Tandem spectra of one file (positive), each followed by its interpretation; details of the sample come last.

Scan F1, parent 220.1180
(83.0488,31)
(85.0643,174) C5H9O+ loss of C4H9NO4
(86.0962,39)
(90.0545,999) C3H8NO2+ loss of C6H10O3
(95.0486,169) C6H7O+ loss of C3H11NO4
(96.0804,61) C6H10N+ loss of C3H8O5
(98.0231,293) C4H4NO2+ loss of C5H14O3
(103.0745,66) C5H11O2+ loss of C4H7NO3
(113.0590,65) C6H9O2+ loss of C3H9NO3
(116.0337,187) C4H6NO3+ loss of C5H12O2
(124.0752,564) C7H10NO+ loss of C2H8O4
(142.0857,208) C7H12NO2+ loss of C2H6O3
(171.0464,31)
(184.0967,123) C9H14NO3+ loss of 2 H2O
(202.1068,101) C9H16NO4+ loss of H2O
Result: Ion C9H18NO5+, likely [M+H]+ of C9H17NO5; structure open. (p = 0.97). Observed at 2.3 min.
Ranked candidates for C9H17NO5 [M+H]+: pantothenic acid, CC(C)(CO)C(O)C(=O)NCCC(=O)O 0.42 | other 0.58

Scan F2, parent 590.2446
(120.0804,939) C8H10N+
(131.0700,113) C6H11O3+
(149.0594,55) C9H9O2+
(166.0861,999) C9H12NO2+
Result: Composition C26H40NO14+; not identified further. (p = 0.99). Observed at 2.2 min.

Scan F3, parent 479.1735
(99.0131,15)
(317.0858,16)
(347.1307,102) C13H24NaO9+ loss of C5H8O4
(447.1449,17) C17H28NaO12+ loss of CH4O
(479.1734,999) C18H32NaO13+ (precursor)
Result: Ion C18H32NaO13+, likely [M+Na]+ of C18H32O13; structure open. Class: Organooxygen compounds. (p = 0.98). Observed at 2.1 min.

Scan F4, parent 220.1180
(85.0643,156) C5H9O+ loss of C4H9NO4
(90.0545,999) C3H8NO2+ loss of C6H10O3
(95.0486,150) C6H7O+ loss of C3H11NO4
(96.0803,92)
(98.0231,290) C4H4NO2+ loss of C5H14O3
(99.0436,30)
(100.0384,33)
(103.0747,77)
(113.0592,45)
(116.0336,235) C4H6NO3+ loss of C5H12O2
(124.0751,659) C7H10NO+ loss of C2H8O4
(142.0858,198) C7H12NO2+ loss of C2H6O3
(174.0911,22)
(184.0966,97) C9H14NO3+ loss of 2 H2O
(202.1074,101) C9H16NO4+ loss of H2O
Result: [M+H]+, C9H17NO5, CC(C)(CO)C(O)C(=O)NCCC(=O)O, pantothenic acid [level 2]. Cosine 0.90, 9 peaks. Observed at 2.1 min.

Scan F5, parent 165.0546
(91.0537,106) C7H7+ loss of C2H2O3
(95.0486,999) C6H7O+ loss of C3H2O2
(105.0443,77)
(119.0488,131) C8H7O+ loss of CH2O2
(123.0436,451) C7H7O2+ loss of C2H2O
(142.8734,36)
Result: Composition C9H9O3+; not identified further. (p = 1.00). Observed at 2.3 min.

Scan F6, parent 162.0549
(89.0381,77) C7H5+ loss of C2H3NO2
(99.0639,43)
(106.0646,158) C7H8N+ loss of C2O2
(107.0488,152) C7H7O+ loss of C2HNO
(116.0490,266) C8H6N+ loss of CH2O2
(134.0594,370) C8H8NO+ loss of CO
(144.0439,999) C9H6NO+ loss of H2O
(162.0545,506) C9H8NO2+ (precursor)
Result: Composition C9H8NO2+; not identified further. (p = 1.00). Observed at 2.8 min.

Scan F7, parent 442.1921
(85.0278,146) C4H5O2+
(113.0593,136) C6H9O2+
(120.0804,90)
(127.0389,73) C6H7O3+
(131.0697,999) C6H11O3+
(145.0485,123) C6H9O4+
(166.0867,87)
(232.2268,54) C13H30NO2+
Result: Ion C17H32NO12+, likely [M+NH4]+ of C17H28O12; structure open. (p = 0.96). Observed at 2.1 min.

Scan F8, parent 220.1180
(83.0487,22)
(85.0643,194) C5H9O+ loss of C4H9NO4
(86.0960,23)
(90.0545,999) C3H8NO2+ loss of C6H10O3
(95.0487,191) C6H7O+ loss of C3H11NO4
(96.0801,51)
(98.0232,276) C4H4NO2+ loss of C5H14O3
(100.0387,30)
(103.0748,62)
(113.0592,58)
(116.0337,224) C4H6NO3+ loss of C5H12O2
(124.0752,625) C7H10NO+ loss of C2H8O4
(130.0855,22)
(131.0697,30)
(142.0857,201) C7H12NO2+ loss of C2H6O3
(156.1011,22)
(160.0965,27)
(184.0965,100) C9H14NO3+ loss of 2 H2O
(202.1068,102) C9H16NO4+ loss of H2O
Result: Level 2: pantothenic acid | C9H17NO5 | [M+H]+ | C(O)(C(=O)NCCC(=O)O)C(C)(C)CO. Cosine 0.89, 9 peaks. Observed at 2.2 min.

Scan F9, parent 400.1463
(136.0611,999) C5H6N5+
(178.0718,60) C7H8N5O+
(208.0825,51) C8H10N5O2+ loss of C7H12O6
(232.0823,111) C10H10N5O2+ loss of C5H12O6
(250.0930,105) C10H12N5O3+ loss of C5H10O5
(268.1037,723) C10H14N5O4+ loss of C5H8O4
Result: Ion C15H22N5O8+, likely [M+H]+ of C15H21N5O8; structure open. (p = 0.99). Observed at 2.7 min.
Ranked candidates for C15H21N5O8 [M+H]+: OCC1OC(Nc2ncnc3c2ncn3C2OC(CO)C(O)C2O)C(O)C1O 0.15 | Nc1ncnc2c1ncn2C1OC(COC2OC(CO)C(O)C2O)C(O)C1O 0.04 | other 0.81

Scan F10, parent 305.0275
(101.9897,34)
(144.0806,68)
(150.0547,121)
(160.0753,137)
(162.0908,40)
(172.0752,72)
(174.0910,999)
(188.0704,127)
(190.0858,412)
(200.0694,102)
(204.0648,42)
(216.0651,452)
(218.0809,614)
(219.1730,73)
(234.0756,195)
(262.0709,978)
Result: Unassigned. Observed at 2.8 min.

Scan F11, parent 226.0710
(108.0805,114) C7H10N+ loss of C3H2O5
(110.0599,97) C6H8NO+ loss of C4H4O4
(122.0601,108) C7H8NO+ loss of C3H4O4
(134.0597,131) C8H8NO+ loss of C2H4O4
(136.0752,999) C8H10NO+ loss of C2H2O4
(139.0020,142)
(140.0704,126) C7H10NO2+ loss of C3H2O3
(152.0702,768) C8H10NO2+ loss of C2H2O3
(154.0859,194) C8H12NO2+ loss of C2O3
(162.0553,67) C9H8NO2+ loss of CH2O2 + H2O
(180.0651,556) C9H10NO3+ loss of CH2O2
(182.0811,217) C9H12NO3+ loss of CO2
Result: Ion C10H12NO5+, likely [M+H]+ of C10H11NO5; structure open. (p = 0.90). Observed at 2.2 min.

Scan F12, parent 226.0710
(80.0492,62) C5H6N+ loss of C5H6O5
(108.0804,117) C7H10N+ loss of C3H2O5
(134.0599,123) C8H8NO+ loss of C2H4O4
(136.0752,999) C8H10NO+ loss of C2H2O4
(139.0025,93)
(140.0708,157) C7H10NO2+ loss of C3H2O3
(152.0702,734) C8H10NO2+ loss of C2H2O3
(154.0858,125) C8H12NO2+ loss of C2O3
(162.0549,97) C9H8NO2+ loss of CH2O2 + H2O
(164.0708,92) C9H10NO2+ loss of CH2O3
(180.0652,645) C9H10NO3+ loss of CH2O2
(182.0807,213) C9H12NO3+ loss of CO2
Result: Ion C10H12NO5+, likely [M+H]+ of C10H11NO5; structure open. (p = 0.89). Observed at 2.1 min.

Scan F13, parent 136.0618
(83.9119,38)
(91.0537,302)
(94.0394,57) C4H4N3+ loss of CH2N2
(119.0347,534) C5H3N4+ loss of NH3
(136.0613,999) C5H6N5+ (precursor)
Result: Composition C5H6N5+; not identified further. Class: Imidazopyrimidines. (p = 1.00). Observed at 2.7 min.

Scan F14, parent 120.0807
(91.0538,150) C7H7+ loss of CH3N
(93.0693,59) C7H9+ loss of HCN
(95.0486,336)
(103.0537,999) C8H7+ loss of NH3
(105.0442,81)
(120.0802,209) C8H10N+ (precursor)
Result: Composition C8H10N+; not identified further. (p = 1.00). Observed at 2.1 min.

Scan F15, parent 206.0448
(89.0378,31)
(106.0648,94) C7H8N+ loss of C3O4
(107.0489,41) C7H7O+ loss of C3HNO3
(114.9555,27)
(116.0493,90) C8H6N+ loss of C2H2O4
(134.0598,277) C8H8NO+ loss of C2O3
(144.0441,715) C9H6NO+ loss of CH2O3
(162.0548,999) C9H8NO2+ loss of CO2
(188.0004,31)
(200.9256,27)
Result: Ion C10H8NO4+, likely [M+H]+ of C10H7NO4; structure open. Class: Quinolines and derivatives. (p = 0.98). Observed at 2.7 min.

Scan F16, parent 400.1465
(136.0612,999) C5H6N5+
(178.0718,70) C7H8N5O+
(208.0823,46) C8H10N5O2+ loss of C7H12O6
(214.0719,21)
(232.0826,95) C10H10N5O2+ loss of C5H12O6
(250.0932,110) C10H12N5O3+ loss of C5H10O5
(268.1039,759) C10H14N5O4+ loss of C5H8O4
Result: Ion C15H22N5O8+, likely [M+H]+ of C15H21N5O8; structure open. (p = 0.99). Observed at 2.8 min.
Ranked candidates for C15H21N5O8 [M+H]+: OCC1OC(Nc2ncnc3c2ncn3C2OC(CO)C(O)C2O)C(O)C1O 0.15 | Nc1ncnc2c1ncn2C1OC(COC2OC(CO)C(O)C2O)C(O)C1O 0.04 | other 0.81

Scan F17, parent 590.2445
(103.0542,28)
(105.1444,24)
(120.0803,899) C8H10N+
(131.0485,46) C9H7O+
(131.0700,95) C6H11O3+
(145.0495,26)
(149.0595,45) C9H9O2+
(166.0861,999) C9H12NO2+
(418.2791,27)
(446.9613,26)
(456.8176,26)
(561.2739,32)
(578.7028,27)
Result: Composition C26H40NO14+; not identified further. Class: Carboxylic acids and derivatives. (p = 0.99). Observed at 2.1 min.

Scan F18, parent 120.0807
(91.0537,160) C7H7+ loss of CH3N
(93.0695,57) C7H9+ loss of HCN
(95.0487,354)
(97.0071,33)
(102.0459,28)
(103.0537,999) C8H7+ loss of NH3
(105.0441,97)
(118.0640,22)
(120.0802,218) C8H10N+ (precursor)
Result: Composition C8H10N+; not identified further. (p = 1.00). Observed at 2.2 min.

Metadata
Sample origin: Sorghum bicolor
Instrument: Orbitrap Fusion
Preparation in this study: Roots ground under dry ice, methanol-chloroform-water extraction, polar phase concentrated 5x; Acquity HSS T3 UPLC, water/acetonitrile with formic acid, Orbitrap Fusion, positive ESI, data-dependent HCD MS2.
Strain: accession PI56
Material: root
Method: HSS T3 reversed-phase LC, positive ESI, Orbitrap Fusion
Title: Sorghum Root Metabolomics
